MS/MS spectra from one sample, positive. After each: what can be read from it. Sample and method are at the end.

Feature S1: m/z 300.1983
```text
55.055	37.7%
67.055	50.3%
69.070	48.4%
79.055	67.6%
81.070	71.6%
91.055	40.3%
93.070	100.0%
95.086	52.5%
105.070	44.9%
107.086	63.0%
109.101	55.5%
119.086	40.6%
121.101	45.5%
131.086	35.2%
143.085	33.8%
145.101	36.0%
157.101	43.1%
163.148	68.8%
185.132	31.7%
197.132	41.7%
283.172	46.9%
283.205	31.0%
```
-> Composition C16H30NO2S+; not identified further. Confidence 0.95. It comes off at 2.7 min.
Peak assignments: 185.132 C14H17+ | 163.148 C12H19+ | 157.101 C12H13+ | 145.101 C11H13+ | 143.085 C11H11+ | 131.086 C10H11+ | 121.101 C9H13+ | 119.086 C9H11+ | 109.101 C8H13+ | 107.086 C8H11+ | 105.070 C8H9+ | 95.086 C7H11+ | 93.070 C7H9+ | 91.055 C7H7+ | 81.070 C6H9+ | 79.055 C6H7+ | 69.070 C5H9+ | 67.055 C5H7+ | 55.055 C4H7+

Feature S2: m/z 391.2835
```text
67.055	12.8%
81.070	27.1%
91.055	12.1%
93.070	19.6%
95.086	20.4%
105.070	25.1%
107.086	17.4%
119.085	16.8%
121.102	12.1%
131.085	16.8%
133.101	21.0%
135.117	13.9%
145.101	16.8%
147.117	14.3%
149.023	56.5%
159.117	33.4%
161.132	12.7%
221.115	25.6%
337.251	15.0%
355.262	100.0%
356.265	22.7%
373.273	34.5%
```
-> Composition C24H39O4+; not identified further. Likely class: Steroids and steroid derivatives. Confidence 1.00. It comes off at 2.6 min.
Peak assignments: 373.273 C24H37O3+ loss of H2O | 355.262 C24H35O2+ loss of 2 H2O | 161.132 C12H17+ | 159.117 C12H15+ | 149.023 C8H5O3+ | 147.117 C11H15+ | 145.101 C11H13+ | 135.117 C10H15+ | 133.101 C10H13+ | 131.085 C10H11+ | 121.102 C9H13+ | 119.085 C9H11+ | 107.086 C8H11+ | 105.070 C8H9+ | 95.086 C7H11+ | 93.070 C7H9+ | 91.055 C7H7+ | 81.070 C6H9+ | 67.055 C5H7+

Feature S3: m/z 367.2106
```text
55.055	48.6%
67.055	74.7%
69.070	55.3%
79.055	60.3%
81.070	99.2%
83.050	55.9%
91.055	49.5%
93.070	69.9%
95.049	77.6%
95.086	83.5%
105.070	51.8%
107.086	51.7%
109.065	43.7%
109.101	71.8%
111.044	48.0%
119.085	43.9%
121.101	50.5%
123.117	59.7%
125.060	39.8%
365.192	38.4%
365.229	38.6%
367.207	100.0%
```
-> No confident match or formula. It comes off at 2.7 min.

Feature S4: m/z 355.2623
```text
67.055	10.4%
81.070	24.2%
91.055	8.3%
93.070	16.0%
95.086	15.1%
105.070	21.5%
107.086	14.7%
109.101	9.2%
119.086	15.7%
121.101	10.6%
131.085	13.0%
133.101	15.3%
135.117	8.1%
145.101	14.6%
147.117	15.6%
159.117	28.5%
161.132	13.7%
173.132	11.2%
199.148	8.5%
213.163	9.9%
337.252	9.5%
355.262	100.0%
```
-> Composition C24H35O2+; not identified further. Likely class: Steroids and steroid derivatives. Confidence 1.00. It comes off at 2.6 min.
Peak assignments: 355.262 C24H35O2+ precursor | 337.252 C24H33O+ loss of H2O | 213.163 C16H21+ | 199.148 C15H19+ | 173.132 C13H17+ | 161.132 C12H17+ | 159.117 C12H15+ | 147.117 C11H15+ | 145.101 C11H13+ | 135.117 C10H15+ | 133.101 C10H13+ | 131.085 C10H11+ | 121.101 C9H13+ | 119.086 C9H11+ | 109.101 C8H13+ | 107.086 C8H11+ | 105.070 C8H9+ | 95.086 C7H11+ | 93.070 C7H9+ | 91.055 C7H7+ | 81.070 C6H9+ | 67.055 C5H7+

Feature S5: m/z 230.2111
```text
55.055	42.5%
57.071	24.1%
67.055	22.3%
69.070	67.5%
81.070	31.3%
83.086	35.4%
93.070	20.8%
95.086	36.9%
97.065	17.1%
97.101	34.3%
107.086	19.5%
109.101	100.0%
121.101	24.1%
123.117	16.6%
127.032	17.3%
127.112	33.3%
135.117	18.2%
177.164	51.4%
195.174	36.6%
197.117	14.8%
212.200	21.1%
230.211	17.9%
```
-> Composition C13H28NO2+; not identified further. Confidence 1.00. It comes off at 2.6 min.
Peak assignments: 230.211 C13H28NO2+ precursor | 212.200 C13H26NO+ loss of H2O | 195.174 C13H23O+ loss of H2O + NH3 | 177.164 C13H21+ loss of 2 H2O + NH3 | 135.117 C10H15+ loss of C3H13NO2 | 127.112 C8H15O+ | 123.117 C9H15+ | 121.101 C9H13+ | 109.101 C8H13+ | 107.086 C8H11+ | 97.101 C7H13+ | 97.065 C6H9O+ | 95.086 C7H11+ | 93.070 C7H9+ | 83.086 C6H11+ | 81.070 C6H9+ | 69.070 C5H9+ | 67.055 C5H7+ | 57.071 C4H9+ | 55.055 C4H7+

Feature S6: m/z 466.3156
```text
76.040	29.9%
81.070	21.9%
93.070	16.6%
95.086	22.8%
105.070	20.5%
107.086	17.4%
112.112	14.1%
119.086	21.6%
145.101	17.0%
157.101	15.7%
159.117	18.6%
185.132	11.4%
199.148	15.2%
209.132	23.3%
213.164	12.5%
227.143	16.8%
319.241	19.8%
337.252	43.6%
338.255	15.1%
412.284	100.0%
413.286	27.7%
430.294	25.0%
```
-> C26H43NO6, seen as [M+H]+. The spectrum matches glycocholic acid, CC(CCC(O)=NCC(=O)O)C1CCC2C3C(O)CC4CC(O)CCC4(C)C3CC(O)C12C (MSI level 2). Belongs to Lipids and lipid-like molecules > Steroids and steroid derivatives. It comes off at 2.6 min.
Peak assignments: 430.294 C26H40NO4+ loss of 2 H2O | 412.284 C26H38NO3+ loss of 3 H2O | 337.252 C24H33O+ | 227.143 C16H19O+ | 213.164 C16H21+ | 209.132 C16H17+ | 199.148 C15H19+ | 185.132 C14H17+ | 159.117 C12H15+ | 157.101 C12H13+ | 145.101 C11H13+ | 119.086 C9H11+ | 107.086 C8H11+ | 105.070 C8H9+ | 95.086 C7H11+ | 93.070 C7H9+ | 81.070 C6H9+ | 76.040 C2H6NO2+

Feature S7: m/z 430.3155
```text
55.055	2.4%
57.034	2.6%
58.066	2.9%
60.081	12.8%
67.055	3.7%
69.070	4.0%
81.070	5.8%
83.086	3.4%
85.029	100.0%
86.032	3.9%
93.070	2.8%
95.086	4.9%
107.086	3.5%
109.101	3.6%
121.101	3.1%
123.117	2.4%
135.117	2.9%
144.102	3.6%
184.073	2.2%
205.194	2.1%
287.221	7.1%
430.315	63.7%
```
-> Level 3: CAR 16:1;O2 | C23H43NO6 | [M+H]+. It comes off at 2.6 min.
Peak assignments: 430.315 C23H44NO6+ precursor | 287.221 C16H31O4+ | 95.086 C7H11+ | 85.029 C4H5O2+ | 81.070 C6H9+ | 60.081 C3H10N+

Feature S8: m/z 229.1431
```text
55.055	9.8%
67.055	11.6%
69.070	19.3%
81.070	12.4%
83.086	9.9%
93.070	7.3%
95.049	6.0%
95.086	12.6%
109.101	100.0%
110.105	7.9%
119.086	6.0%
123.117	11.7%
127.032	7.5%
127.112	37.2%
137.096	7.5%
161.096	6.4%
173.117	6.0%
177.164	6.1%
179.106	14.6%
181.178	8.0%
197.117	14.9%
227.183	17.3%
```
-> C12H21O4+; most likely C12H20O4 as [M+H]+. No structure assigned. Likely class: Keto acids and derivatives. Confidence 0.95. It comes off at 2.6 min.
Peak assignments: 197.117 C11H17O3+ loss of CH4O | 179.106 C11H15O2+ loss of CH6O2 | 173.117 C9H17O3+ loss of C3H4O | 161.096 C11H13O+ loss of CH8O3 | 137.096 C9H13O+ loss of C3H8O3 | 127.112 C8H15O+ | 123.117 C9H15+ | 119.086 C9H11+ | 109.101 C8H13+ | 95.086 C7H11+ | 95.049 C6H7O+ | 93.070 C7H9+ | 83.086 C6H11+ | 81.070 C6H9+ | 69.070 C5H9+ | 67.055 C5H7+ | 55.055 C4H7+

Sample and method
Sample origin: Mus musculus
Instrument: Q Exactive Plus
Run details: material: liver; time: 17 days after infection; health: acute Chagas disease; method: C8 column, positive mode, Q Exactive Plus; treatment: infected, benznidazole; strain: C3H/HeJ
Project: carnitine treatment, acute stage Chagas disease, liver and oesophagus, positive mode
